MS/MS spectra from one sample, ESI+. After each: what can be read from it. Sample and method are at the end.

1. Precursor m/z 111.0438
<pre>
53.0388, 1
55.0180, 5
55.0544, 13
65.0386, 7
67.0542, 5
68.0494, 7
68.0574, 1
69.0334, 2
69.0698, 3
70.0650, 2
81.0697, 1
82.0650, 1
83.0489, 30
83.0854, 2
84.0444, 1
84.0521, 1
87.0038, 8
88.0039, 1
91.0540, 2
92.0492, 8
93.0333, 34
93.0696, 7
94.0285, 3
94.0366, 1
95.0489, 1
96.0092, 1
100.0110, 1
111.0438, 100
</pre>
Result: C6H7O2+; most likely C6H6O2 as [M+H]+. No structure assigned. Retention time: 3.5 min.
Annotated peaks: 55.0180: C3H3O+ (C3H4O lost) | 55.0544: C4H7+ (C2O2 lost) | 65.0386: C5H5+ (CH2O2 lost) | 67.0542: C5H7+ (CO2 lost) | 69.0334: C4H5O+ (C2H2O lost) | 83.0489: C5H7O+ (CO lost) | 93.0333: C6H5O+ (H2O lost) | 111.0438: C6H7O2+ (precursor)
Ranked candidates for C6H6O2 [M+H]+: cyclohex-3-ene-1,2-dione, O=C1C=CCCC1=O (4%) | 2-methylidenecyclopentane-1,3-dione, C=C1C(=O)CCC1=O (3%) | 2-ethenyl-2H-furan-5-one, C=CC1C=CC(=O)O1 (3%) | other (90%)

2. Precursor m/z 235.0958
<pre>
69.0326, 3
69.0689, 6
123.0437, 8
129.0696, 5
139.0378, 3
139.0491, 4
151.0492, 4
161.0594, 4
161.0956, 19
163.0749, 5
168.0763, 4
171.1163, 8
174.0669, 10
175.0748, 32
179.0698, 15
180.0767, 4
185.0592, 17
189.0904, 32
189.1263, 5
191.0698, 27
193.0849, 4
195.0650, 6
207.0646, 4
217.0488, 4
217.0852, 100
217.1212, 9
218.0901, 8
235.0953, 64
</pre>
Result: C13H15O4+; most likely C13H14O4 as [M+H]+. No structure assigned. Retention time: 3.6 min.
Annotated peaks: 69.0689: C5H9+ | 123.0437: C7H7O2+ | 129.0696: C10H9+ | 161.0956: C11H13O+ (C2H2O3 lost) | 163.0749: C10H11O2+ (C3H4O2 lost) | 175.0748: C11H11O2+ (C2H4O2 lost) | 179.0698: C10H11O3+ (C3H4O lost) | 185.0592: C12H9O2+ (CH6O2 lost) | 189.0904: C12H13O2+ (CH2O2 lost) | 191.0698: C11H11O3+ (C2H4O lost) | 195.0650: C10H11O4+ (C3H4 lost) | 217.0852: C13H13O3+ (H2O lost) | 235.0953: C13H15O4+ (precursor)

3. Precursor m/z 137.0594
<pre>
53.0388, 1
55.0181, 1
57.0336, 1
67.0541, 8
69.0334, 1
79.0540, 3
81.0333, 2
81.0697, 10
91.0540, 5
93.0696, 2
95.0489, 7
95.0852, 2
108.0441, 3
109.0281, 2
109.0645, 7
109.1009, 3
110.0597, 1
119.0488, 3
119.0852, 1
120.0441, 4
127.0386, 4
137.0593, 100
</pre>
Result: Composition C8H9O2+; not identified further. Retention time: 3.6 min.
Annotated peaks: 53.0388: C4H5+ (C4H4O2 lost) | 55.0181: C3H3O+ (C5H6O lost) | 57.0336: C3H5O+ (C5H4O lost) | 67.0541: C5H7+ (C3H2O2 lost) | 69.0334: C4H5O+ (C4H4O lost) | 79.0540: C6H7+ (C2H2O2 lost) | 81.0333: C5H5O+ (C3H4O lost) | 81.0697: C6H9+ (C2O2 lost) | 91.0540: C7H7+ (CH2O2 lost) | 93.0696: C7H9+ (CO2 lost) | 95.0489: C6H7O+ (C2H2O lost) | 109.0281: C6H5O2+ (C2H4 lost) | 109.0645: C7H9O+ (CO lost) | 119.0488: C8H7O+ (H2O lost) | 137.0593: C8H9O2+ (precursor)

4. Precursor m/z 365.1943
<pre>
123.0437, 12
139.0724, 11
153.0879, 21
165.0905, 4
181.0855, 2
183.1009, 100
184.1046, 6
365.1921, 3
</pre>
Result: Unassigned. Retention time: 3.6 min.

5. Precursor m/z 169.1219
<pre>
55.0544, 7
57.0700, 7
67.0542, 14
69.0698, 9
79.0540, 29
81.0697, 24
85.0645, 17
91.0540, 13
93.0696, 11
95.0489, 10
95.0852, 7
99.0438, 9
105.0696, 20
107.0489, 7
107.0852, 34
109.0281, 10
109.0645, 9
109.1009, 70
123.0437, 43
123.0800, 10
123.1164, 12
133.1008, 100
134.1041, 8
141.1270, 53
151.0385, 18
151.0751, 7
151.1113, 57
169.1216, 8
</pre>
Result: Composition C10H17O2+; not identified further. Class: Lactones. Retention time: 3.8 min.
Annotated peaks: 55.0544: C4H7+ | 57.0700: C4H9+ | 67.0542: C5H7+ | 69.0698: C5H9+ | 79.0540: C6H7+ (C4H10O2 lost) | 81.0697: C6H9+ (C4H8O2 lost) | 85.0645: C5H9O+ (C5H8O lost) | 91.0540: C7H7+ (C3H10O2 lost) | 93.0696: C7H9+ (C3H8O2 lost) | 95.0489: C6H7O+ (C4H10O lost) | 95.0852: C7H11+ (C3H6O2 lost) | 99.0438: C5H7O2+ (C5H10 lost) | 105.0696: C8H9+ (C2H8O2 lost) | 107.0489: C7H7O+ (C3H10O lost) | 107.0852: C8H11+ (C2H6O2 lost) | 109.0645: C7H9O+ (C3H8O lost) | 109.1009: C8H13+ (C2H4O2 lost) | 123.0800: C8H11O+ (C2H6O lost) | 123.1164: C9H15+ (CH2O2 lost) | 133.1008: C10H13+ (2 H2O lost) | 141.1270: C9H17O+ (CO lost) | 151.1113: C10H15O+ (H2O lost) | 169.1216: C10H17O2+ (precursor)

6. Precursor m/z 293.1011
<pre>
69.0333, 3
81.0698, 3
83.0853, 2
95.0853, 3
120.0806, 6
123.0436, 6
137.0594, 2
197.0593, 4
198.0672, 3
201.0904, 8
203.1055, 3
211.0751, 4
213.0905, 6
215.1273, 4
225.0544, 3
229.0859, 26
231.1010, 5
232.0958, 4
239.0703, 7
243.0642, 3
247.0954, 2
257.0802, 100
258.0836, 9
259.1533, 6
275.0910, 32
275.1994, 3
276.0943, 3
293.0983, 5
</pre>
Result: Formula C15H16O6, ion [M+H]+. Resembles Altenuene (COc1cc(O)c2c(c1)C1=CC(O)C(O)CC1(C)OC2=O) but not peak for peak; possibly an isomer. (Benzopyrans). Retention time: 3.8 min.
Annotated peaks: 69.0333: C4H5O+ | 197.0593: C13H9O2+ (C2H8O4 lost) | 201.0904: C13H13O2+ (C2H4O4 lost) | 203.1055: C13H15O2+ (C2H2O4 lost) | 211.0751: C14H11O2+ (CH6O4 lost) | 213.0905: C14H13O2+ (CH4O4 lost) | 225.0544: C14H9O3+ (CH8O3 lost) | 229.0859: C14H13O3+ (CH2O2 + H2O lost) | 231.1010: C14H15O3+ (CH2O3 lost) | 239.0703: C15H11O3+ (3 H2O lost) | 257.0802: C15H13O4+ (2 H2O lost) | 275.0910: C15H15O5+ (H2O lost) | 293.0983: C15H17O6+ (precursor)

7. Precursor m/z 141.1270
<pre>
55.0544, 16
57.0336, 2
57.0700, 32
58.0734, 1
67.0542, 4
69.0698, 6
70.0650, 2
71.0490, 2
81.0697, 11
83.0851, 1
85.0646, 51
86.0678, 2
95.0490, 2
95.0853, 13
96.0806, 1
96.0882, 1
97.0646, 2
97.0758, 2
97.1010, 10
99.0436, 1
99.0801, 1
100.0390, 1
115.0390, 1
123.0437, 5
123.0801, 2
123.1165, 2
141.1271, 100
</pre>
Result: Composition C9H17O+; not identified further. Retention time: 3.8 min.
Annotated peaks: 55.0544: C4H7+ (C5H10O lost) | 57.0700: C4H9+ (C5H8O lost) | 67.0542: C5H7+ (C4H10O lost) | 69.0698: C5H9+ (C4H8O lost) | 71.0490: C4H7O+ (C5H10 lost) | 81.0697: C6H9+ (C3H8O lost) | 85.0646: C5H9O+ (C4H8 lost) | 95.0853: C7H11+ (C2H6O lost) | 97.1010: C7H13+ (C2H4O lost) | 123.1165: C9H15+ (H2O lost) | 141.1271: C9H17O+ (precursor)

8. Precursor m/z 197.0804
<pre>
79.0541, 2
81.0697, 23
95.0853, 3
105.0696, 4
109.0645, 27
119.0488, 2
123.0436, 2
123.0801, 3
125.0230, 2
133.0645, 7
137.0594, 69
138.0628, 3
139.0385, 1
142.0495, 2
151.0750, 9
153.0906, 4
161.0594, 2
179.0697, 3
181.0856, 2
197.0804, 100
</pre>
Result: C10H13O4+; most likely C10H12O4 as [M+H]+. No structure assigned. Retention time: 3.8 min.
Annotated peaks: 81.0697: C6H9+ | 95.0853: C7H11+ | 105.0696: C8H9+ (C2H4O4 lost) | 109.0645: C7H9O+ (C3H4O3 lost) | 133.0645: C9H9O+ (CH2O2 + H2O lost) | 137.0594: C8H9O2+ (C2H4O2 lost) | 151.0750: C9H11O2+ (CH2O2 lost) | 153.0906: C9H13O2+ (CO2 lost) | 179.0697: C10H11O3+ (H2O lost) | 197.0804: C10H13O4+ (precursor)

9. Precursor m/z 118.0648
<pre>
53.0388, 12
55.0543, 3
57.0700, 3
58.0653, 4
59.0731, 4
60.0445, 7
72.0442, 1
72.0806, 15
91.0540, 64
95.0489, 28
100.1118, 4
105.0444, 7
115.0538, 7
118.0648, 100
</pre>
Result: Composition C8H8N+; not identified further. Retention time: 3.9 min.
Annotated peaks: 53.0388: C4H5+ (C4H3N lost) | 91.0540: C7H7+ (HCN lost) | 118.0648: C8H8N+ (precursor)

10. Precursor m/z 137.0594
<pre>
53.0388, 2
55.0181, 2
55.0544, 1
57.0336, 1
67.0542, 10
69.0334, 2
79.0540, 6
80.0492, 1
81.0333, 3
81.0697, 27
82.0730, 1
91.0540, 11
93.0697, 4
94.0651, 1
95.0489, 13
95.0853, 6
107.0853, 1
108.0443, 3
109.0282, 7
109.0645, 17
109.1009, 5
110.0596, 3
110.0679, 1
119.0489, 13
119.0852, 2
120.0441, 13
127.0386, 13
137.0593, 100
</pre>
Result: Composition C8H9O2+; not identified further. Possibly an in-source product of scan 8. Retention time: 3.9 min.
Annotated peaks: 53.0388: C4H5+ (C4H4O2 lost) | 55.0181: C3H3O+ (C5H6O lost) | 67.0542: C5H7+ (C3H2O2 lost) | 69.0334: C4H5O+ (C4H4O lost) | 79.0540: C6H7+ (C2H2O2 lost) | 81.0333: C5H5O+ (C3H4O lost) | 81.0697: C6H9+ (C2O2 lost) | 91.0540: C7H7+ (CH2O2 lost) | 93.0697: C7H9+ (CO2 lost) | 95.0489: C6H7O+ (C2H2O lost) | 109.0282: C6H5O2+ (C2H4 lost) | 109.0645: C7H9O+ (CO lost) | 119.0489: C8H7O+ (H2O lost) | 137.0593: C8H9O2+ (precursor)

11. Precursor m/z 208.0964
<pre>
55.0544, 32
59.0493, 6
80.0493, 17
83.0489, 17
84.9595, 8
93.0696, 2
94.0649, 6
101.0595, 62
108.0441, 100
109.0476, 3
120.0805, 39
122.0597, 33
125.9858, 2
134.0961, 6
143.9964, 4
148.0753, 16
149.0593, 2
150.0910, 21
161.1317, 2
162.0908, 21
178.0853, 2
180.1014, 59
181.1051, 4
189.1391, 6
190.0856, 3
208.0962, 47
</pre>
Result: Composition C11H14NO3+; not identified further. Retention time: 3.9 min.
Annotated peaks: 55.0544: C4H7+ | 59.0493: C3H7O+ | 80.0493: C5H6N+ | 83.0489: C5H7O+ | 94.0649: C6H8N+ | 101.0595: C5H9O2+ | 108.0441: C6H6NO+ | 120.0805: C8H10N+ (C3H4O3 lost) | 122.0597: C7H8NO+ (C4H6O2 lost) | 134.0961: C9H12N+ (C2H2O3 lost) | 148.0753: C9H10NO+ (C2H4O2 lost) | 150.0910: C9H12NO+ (C2H2O2 lost) | 162.0908: C10H12NO+ (CH2O2 lost) | 180.1014: C10H14NO2+ (CO lost) | 208.0962: C11H14NO3+ (precursor)

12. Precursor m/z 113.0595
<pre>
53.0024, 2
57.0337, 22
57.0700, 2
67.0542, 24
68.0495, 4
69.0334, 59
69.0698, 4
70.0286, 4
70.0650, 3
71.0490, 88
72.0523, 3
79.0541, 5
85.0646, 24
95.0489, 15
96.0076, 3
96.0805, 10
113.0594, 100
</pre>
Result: Composition C6H9O2+; not identified further. Retention time: 3.9 min.
Annotated peaks: 57.0337: C3H5O+ (C3H4O lost) | 67.0542: C5H7+ (CH2O2 lost) | 69.0334: C4H5O+ (C2H4O lost) | 69.0698: C5H9+ (CO2 lost) | 71.0490: C4H7O+ (C2H2O lost) | 85.0646: C5H9O+ (CO lost) | 95.0489: C6H7O+ (H2O lost) | 113.0594: C6H9O2+ (precursor)

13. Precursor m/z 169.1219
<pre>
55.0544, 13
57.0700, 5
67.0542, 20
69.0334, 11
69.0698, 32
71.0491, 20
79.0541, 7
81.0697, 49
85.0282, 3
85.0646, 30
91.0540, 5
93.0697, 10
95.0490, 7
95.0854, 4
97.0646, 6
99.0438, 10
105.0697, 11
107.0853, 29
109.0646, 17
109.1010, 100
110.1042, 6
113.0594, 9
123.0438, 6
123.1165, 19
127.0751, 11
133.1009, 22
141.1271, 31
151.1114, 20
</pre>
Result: Composition C10H17O2+; not identified further. Retention time: 3.9 min.
Annotated peaks: 55.0544: C4H7+ | 57.0700: C4H9+ | 67.0542: C5H7+ | 69.0334: C4H5O+ | 69.0698: C5H9+ | 71.0491: C4H7O+ (C6H10O lost) | 79.0541: C6H7+ (C4H10O2 lost) | 81.0697: C6H9+ (C4H8O2 lost) | 85.0646: C5H9O+ (C5H8O lost) | 91.0540: C7H7+ (C3H10O2 lost) | 93.0697: C7H9+ (C3H8O2 lost) | 95.0490: C6H7O+ (C4H10O lost) | 95.0854: C7H11+ (C3H6O2 lost) | 97.0646: C6H9O+ (C4H8O lost) | 99.0438: C5H7O2+ (C5H10 lost) | 105.0697: C8H9+ (C2H8O2 lost) | 107.0853: C8H11+ (C2H6O2 lost) | 109.0646: C7H9O+ (C3H8O lost) | 109.1010: C8H13+ (C2H4O2 lost) | 113.0594: C6H9O2+ (C4H8 lost) | 123.1165: C9H15+ (CH2O2 lost) | 127.0751: C7H11O2+ (C3H6 lost) | 133.1009: C10H13+ (2 H2O lost) | 141.1271: C9H17O+ (CO lost) | 151.1114: C10H15O+ (H2O lost)

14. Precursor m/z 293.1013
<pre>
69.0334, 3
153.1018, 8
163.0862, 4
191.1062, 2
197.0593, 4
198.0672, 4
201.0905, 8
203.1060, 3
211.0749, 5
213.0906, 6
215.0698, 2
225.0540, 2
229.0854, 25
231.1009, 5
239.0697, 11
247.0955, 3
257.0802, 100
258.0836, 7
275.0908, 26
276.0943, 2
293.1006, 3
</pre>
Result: [M+H]+, C15H16O6, COc1cc(O)c2c(c1)C1=CC(O)C(O)CC1(C)OC2=O, Altenuene [level 2]. Compound class: Benzopyrans. Retention time: 3.9 min.
Annotated peaks: 69.0334: C4H5O+ | 191.1062: C12H15O2+ | 197.0593: C13H9O2+ (C2H8O4 lost) | 201.0905: C13H13O2+ (C2H4O4 lost) | 203.1060: C13H15O2+ (C2H2O4 lost) | 211.0749: C14H11O2+ (CH6O4 lost) | 213.0906: C14H13O2+ (CH4O4 lost) | 215.0698: C13H11O3+ (C2H6O3 lost) | 225.0540: C14H9O3+ (CH8O3 lost) | 229.0854: C14H13O3+ (CH2O2 + H2O lost) | 231.1009: C14H15O3+ (CH2O3 lost) | 239.0697: C15H11O3+ (3 H2O lost) | 257.0802: C15H13O4+ (2 H2O lost) | 275.0908: C15H15O5+ (H2O lost) | 293.1006: C15H17O6+ (precursor)

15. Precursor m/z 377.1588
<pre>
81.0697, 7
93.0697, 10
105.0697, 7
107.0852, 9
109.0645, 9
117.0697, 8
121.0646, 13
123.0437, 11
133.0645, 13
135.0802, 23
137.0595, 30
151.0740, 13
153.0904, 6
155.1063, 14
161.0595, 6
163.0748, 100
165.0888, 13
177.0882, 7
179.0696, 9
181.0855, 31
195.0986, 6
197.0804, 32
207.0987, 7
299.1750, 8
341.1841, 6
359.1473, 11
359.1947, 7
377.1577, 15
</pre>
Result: Composition C20H25O7+; not identified further. Retention time: 4.0 min.
Annotated peaks: 81.0697: C6H9+ | 93.0697: C7H9+ | 105.0697: C8H9+ | 107.0852: C8H11+ | 109.0645: C7H9O+ | 117.0697: C9H9+ | 121.0646: C8H9O+ | 123.0437: C7H7O2+ | 133.0645: C9H9O+ | 135.0802: C9H11O+ | 137.0595: C8H9O2+ | 151.0740: C9H11O2+ | 153.0904: C9H13O2+ | 155.1063: C9H15O2+ | 161.0595: C10H9O2+ | 163.0748: C10H11O2+ | 179.0696: C10H11O3+ | 181.0855: C10H13O3+ | 197.0804: C10H13O4+ | 359.1473: C20H23O6+ (H2O lost) | 377.1577: C20H25O7+ (precursor)

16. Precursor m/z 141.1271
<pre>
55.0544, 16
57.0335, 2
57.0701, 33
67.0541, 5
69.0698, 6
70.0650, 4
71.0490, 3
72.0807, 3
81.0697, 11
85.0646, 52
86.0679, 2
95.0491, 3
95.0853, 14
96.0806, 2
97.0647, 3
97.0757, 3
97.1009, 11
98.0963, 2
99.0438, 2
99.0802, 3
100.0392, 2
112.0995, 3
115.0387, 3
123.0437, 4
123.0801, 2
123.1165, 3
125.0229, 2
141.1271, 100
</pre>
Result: Composition C9H17O+; not identified further. Retention time: 4.0 min.
Annotated peaks: 55.0544: C4H7+ (C5H10O lost) | 57.0701: C4H9+ (C5H8O lost) | 67.0541: C5H7+ (C4H10O lost) | 69.0698: C5H9+ (C4H8O lost) | 71.0490: C4H7O+ (C5H10 lost) | 81.0697: C6H9+ (C3H8O lost) | 85.0646: C5H9O+ (C4H8 lost) | 95.0853: C7H11+ (C2H6O lost) | 97.0647: C6H9O+ (C3H8 lost) | 97.1009: C7H13+ (C2H4O lost) | 99.0802: C6H11O+ (C3H6 lost) | 123.1165: C9H15+ (H2O lost) | 141.1271: C9H17O+ (precursor)

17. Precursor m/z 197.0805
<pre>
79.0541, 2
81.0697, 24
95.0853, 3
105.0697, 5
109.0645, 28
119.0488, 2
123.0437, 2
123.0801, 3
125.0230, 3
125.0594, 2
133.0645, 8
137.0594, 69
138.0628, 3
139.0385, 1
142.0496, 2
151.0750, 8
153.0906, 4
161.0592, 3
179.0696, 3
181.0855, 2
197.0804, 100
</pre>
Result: Composition C10H13O4+; not identified further. Retention time: 4.0 min.
Annotated peaks: 81.0697: C6H9+ | 95.0853: C7H11+ | 105.0697: C8H9+ (C2H4O4 lost) | 109.0645: C7H9O+ (C3H4O3 lost) | 123.0801: C8H11O+ (C2H2O3 lost) | 133.0645: C9H9O+ (CH2O2 + H2O lost) | 137.0594: C8H9O2+ (C2H4O2 lost) | 151.0750: C9H11O2+ (CH2O2 lost) | 153.0906: C9H13O2+ (CO2 lost) | 179.0696: C10H11O3+ (H2O lost) | 197.0804: C10H13O4+ (precursor)

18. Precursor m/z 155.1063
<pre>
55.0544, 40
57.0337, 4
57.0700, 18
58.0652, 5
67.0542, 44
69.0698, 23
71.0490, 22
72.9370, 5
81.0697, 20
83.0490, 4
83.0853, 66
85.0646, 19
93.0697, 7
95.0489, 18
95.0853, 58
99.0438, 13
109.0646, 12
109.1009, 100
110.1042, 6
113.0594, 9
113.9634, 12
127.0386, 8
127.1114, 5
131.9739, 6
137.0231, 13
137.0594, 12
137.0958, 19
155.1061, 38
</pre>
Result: C9H15O2+; most likely C9H14O2 as [M+H]+. No structure assigned. Retention time: 4.0 min.
Annotated peaks: 55.0544: C4H7+ | 57.0337: C3H5O+ (C6H10O lost) | 57.0700: C4H9+ (C5H6O2 lost) | 67.0542: C5H7+ (C4H8O2 lost) | 69.0698: C5H9+ (C4H6O2 lost) | 71.0490: C4H7O+ (C5H8O lost) | 81.0697: C6H9+ (C3H6O2 lost) | 83.0853: C6H11+ (C3H4O2 lost) | 85.0646: C5H9O+ (C4H6O lost) | 93.0697: C7H9+ (C2H6O2 lost) | 95.0489: C6H7O+ (C3H8O lost) | 95.0853: C7H11+ (C2H4O2 lost) | 99.0438: C5H7O2+ (C4H8 lost) | 109.0646: C7H9O+ (C2H6O lost) | 109.1009: C8H13+ (CH2O2 lost) | 113.0594: C6H9O2+ (C3H6 lost) | 127.1114: C8H15O+ (CO lost) | 137.0958: C9H13O+ (H2O lost) | 155.1061: C9H15O2+ (precursor)
Ranked candidates for C9H14O2 [M+H]+: 5-pent-1-enyloxolan-2-one, CCCC=CC1CCC(=O)O1 (15%) | other (85%)

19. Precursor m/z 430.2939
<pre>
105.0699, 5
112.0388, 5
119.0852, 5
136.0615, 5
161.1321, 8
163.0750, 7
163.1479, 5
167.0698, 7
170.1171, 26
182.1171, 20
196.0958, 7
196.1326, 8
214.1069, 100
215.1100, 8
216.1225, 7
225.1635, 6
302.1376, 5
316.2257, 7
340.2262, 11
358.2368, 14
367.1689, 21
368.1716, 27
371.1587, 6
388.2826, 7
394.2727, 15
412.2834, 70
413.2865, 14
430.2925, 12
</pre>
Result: [M+H]+ of C26H39NO4; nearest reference CCC(C)c1c(O)c(C(=O)C2C3C(C)CC(C)CC3C=CC2C2(C)OC2C)c(O)n1C, or a close isomer. Retention time: 4.0 min.
Annotated peaks: 105.0699: C8H9+ | 119.0852: C9H11+ | 161.1321: C12H17+ | 163.1479: C12H19+ | 170.1171: C9H16NO2+ | 182.1171: C10H16NO2+ | 196.0958: C10H14NO3+ | 196.1326: C11H18NO2+ | 214.1069: C10H16NO4+ | 225.1635: C17H21+ | 316.2257: C20H30NO2+ | 340.2262: C22H30NO2+ (C4H10O2 lost) | 358.2368: C22H32NO3+ (C4H8O lost) | 388.2826: C24H38NO3+ (C2H2O lost) | 394.2727: C26H36NO2+ (2 H2O lost) | 412.2834: C26H38NO3+ (H2O lost) | 430.2925: C26H40NO4+ (precursor)

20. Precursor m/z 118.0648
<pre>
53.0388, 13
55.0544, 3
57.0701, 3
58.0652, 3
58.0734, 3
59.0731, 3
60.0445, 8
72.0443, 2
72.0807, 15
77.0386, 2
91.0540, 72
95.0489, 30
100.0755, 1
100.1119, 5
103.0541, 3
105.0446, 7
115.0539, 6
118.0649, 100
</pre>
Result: Composition C8H8N+; not identified further. Retention time: 4.0 min.
Annotated peaks: 53.0388: C4H5+ (C4H3N lost) | 91.0540: C7H7+ (HCN lost) | 118.0649: C8H8N+ (precursor)

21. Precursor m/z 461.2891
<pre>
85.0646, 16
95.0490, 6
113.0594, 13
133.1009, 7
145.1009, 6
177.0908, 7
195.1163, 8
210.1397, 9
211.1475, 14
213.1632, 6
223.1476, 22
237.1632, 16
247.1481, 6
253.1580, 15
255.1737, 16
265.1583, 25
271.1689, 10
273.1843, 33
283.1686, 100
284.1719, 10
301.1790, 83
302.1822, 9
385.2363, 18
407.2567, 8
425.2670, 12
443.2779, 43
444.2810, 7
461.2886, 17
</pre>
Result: Composition C27H41O6+; not identified further. Retention time: 4.0 min.
Annotated peaks: 85.0646: C5H9O+ | 95.0490: C6H7O+ | 113.0594: C6H9O2+ | 133.1009: C10H13+ | 145.1009: C11H13+ | 177.0908: C11H13O2+ | 195.1163: C15H15+ | 211.1475: C16H19+ | 213.1632: C16H21+ | 223.1476: C17H19+ | 237.1632: C18H21+ | 247.1481: C19H19+ | 253.1580: C18H21O+ | 255.1737: C18H23O+ | 271.1689: C18H23O2+ | 273.1843: C18H25O2+ | 283.1686: C19H23O2+ | 301.1790: C19H25O3+ | 385.2363: C24H33O4+ (C3H8O2 lost) | 407.2567: C27H35O3+ (3 H2O lost) | 425.2670: C27H37O4+ (2 H2O lost) | 443.2779: C27H39O5+ (H2O lost) | 461.2886: C27H41O6+ (precursor)

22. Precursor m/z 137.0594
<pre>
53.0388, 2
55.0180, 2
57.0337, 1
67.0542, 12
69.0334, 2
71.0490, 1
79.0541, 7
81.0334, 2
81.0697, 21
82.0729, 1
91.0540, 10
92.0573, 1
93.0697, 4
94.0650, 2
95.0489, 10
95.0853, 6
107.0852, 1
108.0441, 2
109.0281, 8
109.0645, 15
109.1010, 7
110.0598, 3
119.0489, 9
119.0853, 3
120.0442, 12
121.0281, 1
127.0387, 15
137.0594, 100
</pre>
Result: Composition C8H9O2+; not identified further. Retention time: 4.1 min.
Annotated peaks: 53.0388: C4H5+ (C4H4O2 lost) | 55.0180: C3H3O+ (C5H6O lost) | 57.0337: C3H5O+ (C5H4O lost) | 67.0542: C5H7+ (C3H2O2 lost) | 69.0334: C4H5O+ (C4H4O lost) | 71.0490: C4H7O+ (C4H2O lost) | 79.0541: C6H7+ (C2H2O2 lost) | 81.0334: C5H5O+ (C3H4O lost) | 81.0697: C6H9+ (C2O2 lost) | 91.0540: C7H7+ (CH2O2 lost) | 93.0697: C7H9+ (CO2 lost) | 95.0489: C6H7O+ (C2H2O lost) | 109.0281: C6H5O2+ (C2H4 lost) | 109.0645: C7H9O+ (CO lost) | 119.0489: C8H7O+ (H2O lost) | 137.0594: C8H9O2+ (precursor)
Ranked candidates for C8H10O3 [M+H-H2O]+: Hydroxytyrosol, OCCc1ccc(O)c(O)c1 (12%) | other (88%)

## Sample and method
Source: Alternaria
Acquired on: Q Exactive
Preparation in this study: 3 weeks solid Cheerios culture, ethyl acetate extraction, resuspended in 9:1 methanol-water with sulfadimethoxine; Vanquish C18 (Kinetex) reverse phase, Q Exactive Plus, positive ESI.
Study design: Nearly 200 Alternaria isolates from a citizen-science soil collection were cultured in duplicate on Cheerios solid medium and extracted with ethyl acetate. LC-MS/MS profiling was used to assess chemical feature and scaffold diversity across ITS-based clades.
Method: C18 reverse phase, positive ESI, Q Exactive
Material: fungal culture extract
Time: 3 weeks
Extract: ethyl acetate
Data set: Chemical and Genetic Fungal Diversity
